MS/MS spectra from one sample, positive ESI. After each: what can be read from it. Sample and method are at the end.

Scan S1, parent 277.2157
69.070  5 [C5H9+]
71.086  8 [C5H11+]
75.930  5
79.054  7 [C6H7+]
81.070  22 [C6H9+]
89.059  6
93.070  10 [C7H9+]
95.085  22 [C7H11+]
107.085  6 [C8H11+]
109.065  8 [C7H9O+]
109.101  9 [C8H13+]
119.085  7 [C9H11+]
121.100  6
124.046  5
133.101  8 [C10H13+]
147.117  7 [C11H15+]
244.858  6
249.221  7 [C17H29O+]
277.216  100 [C18H29O2+ precursor]
What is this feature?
The ion is C18H29O2+. Eluted at 354 s.
Structure candidates, most likely first: Bolandiol, CC12CCC3C4CCC(O)C=C4CCC3C1CCC2O as [M+H]+: 0.10; 2-hydroxy-3-tetradec-1-enyl-2H-furan-5-one, CCCCCCCCCCCCC=CC1=CC(=O)OC1O as [M+H-H2O]+: 0.03; something else: 0.87

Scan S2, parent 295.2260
55.055  4 [C4H7+]
59.940  5
67.055  17 [C5H7+]
69.070  9 [C5H9+]
71.086  20 [C5H11+]
77.906  4
79.054  8 [C6H7+]
81.070  11 [C6H9+]
85.065  7 [C5H9O+]
89.963  5
91.055  7 [C7H7+]
93.070  9 [C7H9+]
95.049  9 [C6H7O+]
95.085  11 [C7H11+]
99.081  9 [C6H11O+]
107.086  6 [C8H11+]
109.101  11 [C8H13+]
121.102  9 [C9H13+]
125.162  4
133.100  5 [C10H13+]
135.116  5 [C10H15+]
147.117  6 [C11H15+]
151.111  23 [C10H15O+]
277.216  69 [C18H29O2+]
278.220  5
295.226  100 [C18H31O3+ precursor]
Annotation?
Ion C18H31O3+, likely [M+H]+ of C18H30O3; structure open. Eluted at 359 s.

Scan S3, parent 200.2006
57.070  8 [C4H9+]
69.045  1
71.086  2 [C5H11+]
74.060  4 [C3H8NO+]
74.097  12 [C4H12N+]
75.100  1
75.937  1
76.928  1
83.086  2 [C6H11+]
88.076  20 [C4H10NO+]
100.076  6 [C5H10NO+]
102.091  10 [C5H12NO+]
116.107  1 [C6H14NO+]
117.959  11
130.123  1 [C7H16NO+]
131.974  4
135.969  6
149.986  1
153.960  1
155.975  2
159.969  2
177.958  1
200.201  100 [C12H26NO+ precursor]
Annotation?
Ion C12H26NO+, likely [M+H]+ of C12H25NO; structure open. Likely class: Fatty Acyls. Eluted at 359 s.
Structure candidates for C12H25NO [M+H]+, most likely first: N,N-diethyloctanamide, CCCCCCCC(=O)N(CC)CC: 0.09; Dodecanamide, CCCCCCCCCCCC(N)=O: 0.07; something else: 0.84

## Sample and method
Species: Rattus norvegicus
Mass spectrometer: Q Exactive
Preparation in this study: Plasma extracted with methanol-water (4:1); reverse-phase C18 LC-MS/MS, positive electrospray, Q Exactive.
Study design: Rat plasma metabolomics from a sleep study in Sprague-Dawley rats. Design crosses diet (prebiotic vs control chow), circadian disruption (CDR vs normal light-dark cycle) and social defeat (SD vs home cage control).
Sample metadata: time: day 60; material: blood plasma; method: C18 reverse phase, positive mode, Q Exactive; latitude and longitude as deposited: 40.10 N, 102.50 W; treatment: prebiotic diet; light cycle: normal light-dark; extract: methanol-water (4:1); strain: Sprague-Dawley
Title: ONR Primary - Rat - plasma
